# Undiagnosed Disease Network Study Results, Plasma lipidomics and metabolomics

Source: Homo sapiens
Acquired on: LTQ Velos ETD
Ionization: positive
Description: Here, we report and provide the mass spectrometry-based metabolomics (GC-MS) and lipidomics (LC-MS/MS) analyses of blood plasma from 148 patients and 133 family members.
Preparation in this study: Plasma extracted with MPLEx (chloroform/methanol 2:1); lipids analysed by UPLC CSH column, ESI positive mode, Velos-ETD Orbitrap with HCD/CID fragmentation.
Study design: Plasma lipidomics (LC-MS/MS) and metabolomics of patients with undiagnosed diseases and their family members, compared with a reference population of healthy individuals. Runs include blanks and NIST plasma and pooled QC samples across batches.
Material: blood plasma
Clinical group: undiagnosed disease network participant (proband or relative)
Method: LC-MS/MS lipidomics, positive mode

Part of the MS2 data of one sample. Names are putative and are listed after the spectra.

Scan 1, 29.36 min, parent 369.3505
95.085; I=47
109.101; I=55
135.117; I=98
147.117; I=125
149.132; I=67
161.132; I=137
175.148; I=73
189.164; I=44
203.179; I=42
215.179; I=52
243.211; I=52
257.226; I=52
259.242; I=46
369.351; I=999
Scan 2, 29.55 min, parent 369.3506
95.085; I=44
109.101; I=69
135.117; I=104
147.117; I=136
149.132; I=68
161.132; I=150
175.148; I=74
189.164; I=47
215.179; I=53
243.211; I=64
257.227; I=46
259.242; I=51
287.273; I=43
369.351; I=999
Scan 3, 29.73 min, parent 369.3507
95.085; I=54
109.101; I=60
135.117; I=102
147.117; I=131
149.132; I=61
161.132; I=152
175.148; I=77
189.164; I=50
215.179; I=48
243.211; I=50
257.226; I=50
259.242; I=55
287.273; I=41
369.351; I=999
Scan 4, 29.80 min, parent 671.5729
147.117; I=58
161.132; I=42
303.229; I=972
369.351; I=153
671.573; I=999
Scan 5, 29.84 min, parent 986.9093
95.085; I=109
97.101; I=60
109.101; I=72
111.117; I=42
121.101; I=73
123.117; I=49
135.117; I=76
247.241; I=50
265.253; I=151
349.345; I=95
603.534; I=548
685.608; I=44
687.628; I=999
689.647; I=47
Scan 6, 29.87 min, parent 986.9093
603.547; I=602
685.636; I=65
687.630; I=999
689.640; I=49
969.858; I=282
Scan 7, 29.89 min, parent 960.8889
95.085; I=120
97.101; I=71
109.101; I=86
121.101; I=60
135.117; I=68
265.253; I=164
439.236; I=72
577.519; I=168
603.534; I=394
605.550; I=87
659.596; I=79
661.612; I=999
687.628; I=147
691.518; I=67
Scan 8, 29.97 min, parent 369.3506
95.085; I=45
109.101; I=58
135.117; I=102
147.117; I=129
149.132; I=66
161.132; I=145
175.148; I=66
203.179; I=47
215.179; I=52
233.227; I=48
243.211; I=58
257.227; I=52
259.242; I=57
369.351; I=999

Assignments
1 (369.3505): Ion formula C27H45+; adduct and structure open.
Annotated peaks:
369.351 = precursor
259.242 = C19H31+
257.226 = C19H29+
243.211 = C18H27+
215.179 = C16H23+
203.179 = C15H23+
189.164 = C14H21+
175.148 = C13H19+
161.132 = C12H17+
149.132 = C11H17+
147.117 = C11H15+
135.117 = C10H15+
109.101 = C8H13+
95.085 = C7H11+
2 (369.3506): Ion formula C27H45+; adduct and structure open. Estimated probability 1.00.
Annotated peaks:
369.351 = precursor
287.273 = C21H35+ (loss of C6H10)
259.242 = C19H31+
257.227 = C19H29+
243.211 = C18H27+
215.179 = C16H23+
189.164 = C14H21+
175.148 = C13H19+
161.132 = C12H17+
149.132 = C11H17+
147.117 = C11H15+
135.117 = C10H15+
109.101 = C8H13+
95.085 = C7H11+
3 (369.3507): Ion formula C27H45+; adduct and structure open.
Annotated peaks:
369.351 = precursor
287.273 = C21H35+ (loss of C6H10)
259.242 = C19H31+
257.226 = C19H29+
243.211 = C18H27+
215.179 = C16H23+
189.164 = C14H21+
175.148 = C13H19+
161.132 = C12H17+
149.132 = C11H17+
147.117 = C11H15+
135.117 = C10H15+
109.101 = C8H13+
95.085 = C7H11+
4 (671.5729): Level 3: C45H76O2 | [M+Na]+ | CE 18:2 or isomer. The chain is known only by its carbons and double bonds.
Annotated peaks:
671.573 = precursor
369.351 = C27H45+
303.229 = C18H32NaO2+
161.132 = C12H17+
5 (986.9093): [M+NH4]+ of TG 60:3, C63H116O6 (rule-based lipid annotation).
Annotated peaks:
687.628 = C45H83O4+
603.534 = C39H71O4+
349.345 = C24H45O+
265.253 = C18H33O+
135.117 = C10H15+
123.117 = C9H15+
121.101 = C9H13+
111.117 = C8H15+
109.101 = C8H13+
97.101 = C7H13+
95.085 = C7H11+
6 (986.9093): Ion formula probably C63H120NO6+.
Annotated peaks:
687.630 = C45H83O4+
7 (960.8889): triacylglycerol; TG 58:2; C61H114O6; [M+NH4]+.
Annotated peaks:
687.628 = C45H83O4+
661.612 = C43H81O4+
659.596 = C43H79O4+
605.550 = C39H73O4+
603.534 = C39H71O4+
577.519 = C37H69O4+
265.253 = C18H33O+
135.117 = C10H15+
121.101 = C9H13+
109.101 = C8H13+
97.101 = C7H13+
95.085 = C7H11+
8 (369.3506): Ion formula C27H45+; adduct and structure open.
Annotated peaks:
369.351 = precursor
259.242 = C19H31+
257.227 = C19H29+
243.211 = C18H27+
233.227 = C17H29+
215.179 = C16H23+
203.179 = C15H23+
175.148 = C13H19+
161.132 = C12H17+
149.132 = C11H17+
147.117 = C11H15+
135.117 = C10H15+
109.101 = C8H13+
95.085 = C7H11+
